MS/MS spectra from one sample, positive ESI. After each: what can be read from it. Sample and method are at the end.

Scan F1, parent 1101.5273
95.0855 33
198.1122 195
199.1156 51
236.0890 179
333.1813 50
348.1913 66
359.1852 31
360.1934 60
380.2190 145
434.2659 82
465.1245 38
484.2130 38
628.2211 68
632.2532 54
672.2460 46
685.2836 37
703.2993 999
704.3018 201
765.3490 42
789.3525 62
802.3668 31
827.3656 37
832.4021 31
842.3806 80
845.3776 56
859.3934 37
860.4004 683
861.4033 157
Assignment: Not annotated. Retention time: 596 s.

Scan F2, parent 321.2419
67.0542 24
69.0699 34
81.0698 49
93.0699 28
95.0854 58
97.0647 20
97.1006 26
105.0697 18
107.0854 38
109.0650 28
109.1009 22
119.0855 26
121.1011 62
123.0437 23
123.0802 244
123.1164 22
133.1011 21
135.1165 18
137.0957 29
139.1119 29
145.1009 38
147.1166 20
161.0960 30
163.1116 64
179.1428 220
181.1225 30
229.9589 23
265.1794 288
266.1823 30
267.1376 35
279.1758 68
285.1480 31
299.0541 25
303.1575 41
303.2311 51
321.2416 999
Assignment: Ion formula C20H33O3+; adduct and structure open. Estimated probability 1.00. Retention time: 587 s.

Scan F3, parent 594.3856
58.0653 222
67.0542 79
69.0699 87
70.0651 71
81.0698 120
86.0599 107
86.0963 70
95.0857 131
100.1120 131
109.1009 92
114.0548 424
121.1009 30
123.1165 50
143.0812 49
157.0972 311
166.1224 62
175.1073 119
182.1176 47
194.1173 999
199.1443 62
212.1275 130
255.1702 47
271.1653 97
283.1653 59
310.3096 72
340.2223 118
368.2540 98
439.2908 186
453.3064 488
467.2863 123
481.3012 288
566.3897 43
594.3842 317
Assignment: Ion C30H52N5O7+, likely [M+H]+ of C30H51N5O7; structure open. Likely class: Peptidomimetics. Estimated probability 0.98. Retention time: 597 s.
Chance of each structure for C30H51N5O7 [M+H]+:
  Destruxin B, CCC(C)C1N=C(O)C2CCCN2C(=O)C(CC(C)C)OC(=O)CCN=C(O)C(C)N(C)C(=O)C(C(C)C)N(C)C1=O 30%
  Bursaphelocide-B, CCC(C)C1N=C(O)C2CCCN2C(=O)C(C(C)CC)OC(=O)CCN=C(O)C(C)N(C)C(=O)C(C(C)C)N(C)C1=O 5%
  CCC(C)C1OC(=O)CCNC(=O)C(C)N(C)C(=O)C(C(C)C)N(C)C(=O)C(CC(C)C)NC(=O)C2CCCN2C1=O 3%
  not listed 62%

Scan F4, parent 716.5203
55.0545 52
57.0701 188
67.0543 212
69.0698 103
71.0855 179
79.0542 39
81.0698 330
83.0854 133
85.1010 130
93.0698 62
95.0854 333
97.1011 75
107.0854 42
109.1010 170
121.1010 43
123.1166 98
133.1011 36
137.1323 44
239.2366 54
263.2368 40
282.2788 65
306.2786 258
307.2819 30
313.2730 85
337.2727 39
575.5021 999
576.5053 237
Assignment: [M+H]+ of PE 34:2, C39H74NO8P (rule-based lipid annotation). Retention time: 581 s.

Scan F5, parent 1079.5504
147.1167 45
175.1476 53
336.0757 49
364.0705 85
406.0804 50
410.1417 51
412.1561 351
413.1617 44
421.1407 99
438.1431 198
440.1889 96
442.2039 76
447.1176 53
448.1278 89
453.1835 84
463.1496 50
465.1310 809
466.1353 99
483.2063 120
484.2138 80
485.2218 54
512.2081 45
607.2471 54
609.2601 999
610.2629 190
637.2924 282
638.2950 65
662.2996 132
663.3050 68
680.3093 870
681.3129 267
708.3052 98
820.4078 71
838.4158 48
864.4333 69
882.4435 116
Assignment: No confident match or formula. Retention time: 592 s.

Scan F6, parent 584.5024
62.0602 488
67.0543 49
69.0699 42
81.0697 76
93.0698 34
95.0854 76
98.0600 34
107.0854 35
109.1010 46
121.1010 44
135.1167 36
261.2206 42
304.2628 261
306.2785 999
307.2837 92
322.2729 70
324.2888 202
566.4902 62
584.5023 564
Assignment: Ion C38H66NO3+, likely [M+H]+ of C38H65NO3; structure open. Estimated probability 0.71. Retention time: 580 s.
Chance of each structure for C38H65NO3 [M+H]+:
  CCC=CCC=CCC=CCCCCCCCC(=O)OCCNC(=O)CCCCCCCC=CCC=CCCCCC (in silico) 10%
  CCC=CCC=CCC=CCCCCCCCC(=O)N(CCO)C(=O)CCCCCCCC=CCC=CCCCCC (in silico) 5%
  not listed 85%

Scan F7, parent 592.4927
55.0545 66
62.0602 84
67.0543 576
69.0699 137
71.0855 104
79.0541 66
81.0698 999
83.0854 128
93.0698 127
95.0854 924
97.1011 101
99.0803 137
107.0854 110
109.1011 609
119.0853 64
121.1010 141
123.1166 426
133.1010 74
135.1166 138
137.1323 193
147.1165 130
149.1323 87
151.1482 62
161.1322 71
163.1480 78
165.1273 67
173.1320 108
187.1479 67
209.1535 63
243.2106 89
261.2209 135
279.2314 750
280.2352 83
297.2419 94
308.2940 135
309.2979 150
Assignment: Ion formula C36H66NO5+; adduct and structure open. Estimated probability 0.96. Retention time: 583 s.

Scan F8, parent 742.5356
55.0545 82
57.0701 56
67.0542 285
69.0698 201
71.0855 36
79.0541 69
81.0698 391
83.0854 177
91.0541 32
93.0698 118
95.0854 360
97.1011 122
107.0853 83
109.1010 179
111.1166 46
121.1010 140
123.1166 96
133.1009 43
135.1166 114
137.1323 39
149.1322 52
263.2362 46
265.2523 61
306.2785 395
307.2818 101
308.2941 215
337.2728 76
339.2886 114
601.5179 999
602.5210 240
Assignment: Fragments are those of a phosphatidylethanolamine. Mass fits PE 36:3, C41H76NO8P, as [M+H]+. Retention time: 580 s.

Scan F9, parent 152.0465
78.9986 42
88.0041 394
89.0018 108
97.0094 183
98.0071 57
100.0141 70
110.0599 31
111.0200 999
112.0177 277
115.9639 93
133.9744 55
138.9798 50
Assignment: No annotation. Retention time: 572 s.

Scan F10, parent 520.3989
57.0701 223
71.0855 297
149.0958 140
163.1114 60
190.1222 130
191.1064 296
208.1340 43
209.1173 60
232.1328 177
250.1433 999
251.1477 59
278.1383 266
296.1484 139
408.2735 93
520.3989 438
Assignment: Best ion formula, uncertain: C31H54NO5+. Estimated probability 0.53. Retention time: 579 s.

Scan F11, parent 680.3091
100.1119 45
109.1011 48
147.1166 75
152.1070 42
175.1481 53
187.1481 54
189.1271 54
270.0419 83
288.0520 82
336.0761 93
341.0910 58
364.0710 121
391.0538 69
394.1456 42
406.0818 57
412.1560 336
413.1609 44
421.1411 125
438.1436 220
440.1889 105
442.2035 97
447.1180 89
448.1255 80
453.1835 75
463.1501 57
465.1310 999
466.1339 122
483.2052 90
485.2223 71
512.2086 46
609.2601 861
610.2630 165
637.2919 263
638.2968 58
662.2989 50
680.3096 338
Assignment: Unknown. Retention time: 583 s.

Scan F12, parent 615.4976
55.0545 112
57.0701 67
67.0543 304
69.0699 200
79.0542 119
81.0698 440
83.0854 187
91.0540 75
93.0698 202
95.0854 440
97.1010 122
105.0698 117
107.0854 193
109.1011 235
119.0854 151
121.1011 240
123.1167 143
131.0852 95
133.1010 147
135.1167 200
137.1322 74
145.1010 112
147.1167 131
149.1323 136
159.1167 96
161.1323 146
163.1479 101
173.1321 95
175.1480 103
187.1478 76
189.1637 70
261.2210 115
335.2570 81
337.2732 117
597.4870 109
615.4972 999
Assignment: Ion formula C39H67O5+; adduct and structure open. Likely class: Glycerolipids. Estimated probability 0.99. Retention time: 590 s.

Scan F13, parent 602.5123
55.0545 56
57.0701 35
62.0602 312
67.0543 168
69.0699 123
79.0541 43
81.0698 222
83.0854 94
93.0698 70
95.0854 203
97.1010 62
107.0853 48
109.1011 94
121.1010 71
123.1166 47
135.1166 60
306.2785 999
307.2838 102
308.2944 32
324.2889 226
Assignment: Best ion formula, uncertain: C38H68NO4+. Estimated probability 0.85. Retention time: 578 s.

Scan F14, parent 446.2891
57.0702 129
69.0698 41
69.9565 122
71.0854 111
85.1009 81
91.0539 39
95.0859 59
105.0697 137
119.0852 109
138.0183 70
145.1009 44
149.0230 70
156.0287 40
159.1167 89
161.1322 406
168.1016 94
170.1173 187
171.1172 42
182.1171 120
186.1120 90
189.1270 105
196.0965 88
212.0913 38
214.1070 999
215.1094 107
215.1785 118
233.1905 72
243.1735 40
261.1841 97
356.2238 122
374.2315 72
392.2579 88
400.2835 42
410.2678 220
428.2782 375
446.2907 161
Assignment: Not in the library, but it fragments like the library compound (CCC(C)c1c(O)c(C(=O)C2C3C(C)CC(C)CC3C=CC2C2(C)OC2C)c(O)n1C) offset by +15.9949 = +O. So [M+H]+ of C26H39NO5. The link is tentative. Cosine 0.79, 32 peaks. Retention time: 597 s.

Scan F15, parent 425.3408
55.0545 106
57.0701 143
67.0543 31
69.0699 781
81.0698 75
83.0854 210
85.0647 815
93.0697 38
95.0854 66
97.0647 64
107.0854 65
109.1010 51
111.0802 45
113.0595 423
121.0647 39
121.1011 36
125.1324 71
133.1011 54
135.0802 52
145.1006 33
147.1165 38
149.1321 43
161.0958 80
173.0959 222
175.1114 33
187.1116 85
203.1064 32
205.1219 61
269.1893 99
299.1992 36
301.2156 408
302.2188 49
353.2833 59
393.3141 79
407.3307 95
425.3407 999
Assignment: Ion C29H45O2+, likely [M+H]+ of C29H44O2; structure open. Likely class: Steroids and steroid derivatives. Estimated probability 0.81. Retention time: 593 s.

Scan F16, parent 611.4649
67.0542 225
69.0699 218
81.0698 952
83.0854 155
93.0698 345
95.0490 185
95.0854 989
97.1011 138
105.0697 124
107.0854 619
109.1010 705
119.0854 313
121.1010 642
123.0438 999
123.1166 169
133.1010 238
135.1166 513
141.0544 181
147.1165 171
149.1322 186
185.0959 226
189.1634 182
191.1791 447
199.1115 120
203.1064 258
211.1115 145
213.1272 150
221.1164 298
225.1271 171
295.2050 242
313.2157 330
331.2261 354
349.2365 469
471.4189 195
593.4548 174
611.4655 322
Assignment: Best ion formula, uncertain: C39H63O5+. Another ion of the same compound would help confirm this. Estimated probability 0.87. Retention time: 589 s.

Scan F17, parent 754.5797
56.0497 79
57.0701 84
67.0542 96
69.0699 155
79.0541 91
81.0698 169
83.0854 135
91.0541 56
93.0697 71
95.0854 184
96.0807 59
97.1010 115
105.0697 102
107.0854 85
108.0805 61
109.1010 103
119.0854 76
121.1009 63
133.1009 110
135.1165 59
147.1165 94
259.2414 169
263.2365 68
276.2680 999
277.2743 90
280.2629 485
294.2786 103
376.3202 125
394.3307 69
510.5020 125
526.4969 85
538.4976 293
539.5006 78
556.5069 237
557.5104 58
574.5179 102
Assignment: Ion C43H80NO9+, likely [M+H]+ of C43H79NO9; structure open. Estimated probability 0.91. Retention time: 600 s.

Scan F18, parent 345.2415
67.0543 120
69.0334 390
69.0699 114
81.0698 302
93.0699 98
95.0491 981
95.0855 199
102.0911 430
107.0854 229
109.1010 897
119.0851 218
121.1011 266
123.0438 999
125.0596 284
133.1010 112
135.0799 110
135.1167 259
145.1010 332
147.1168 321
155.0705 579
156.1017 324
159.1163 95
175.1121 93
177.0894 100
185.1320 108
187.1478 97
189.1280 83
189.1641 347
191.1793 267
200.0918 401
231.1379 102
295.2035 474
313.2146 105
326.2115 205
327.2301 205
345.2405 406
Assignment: Ion formula C22H33O3+; adduct and structure open. Likely class: Prenol lipids. Estimated probability 1.00. Retention time: 604 s.
Chance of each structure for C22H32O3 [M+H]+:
  Tricycloalternarene 5b, COC1CCC2=C(CC3C(C(C)=CCC=C(C)C)CCC3(C)O2)C1=O 8%
  Tricycloalternarene 5a, COC1CCC(=O)C2=C1OC1(C)CCC(C(C)=CCC=C(C)C)C1C2 6%
  not listed 86%

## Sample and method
Mass spectrometer: Q Exactive
Method: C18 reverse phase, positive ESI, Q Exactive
Run type: pooled QC
Dataset: Chemical and Genetic Fungal Diversity
Accession: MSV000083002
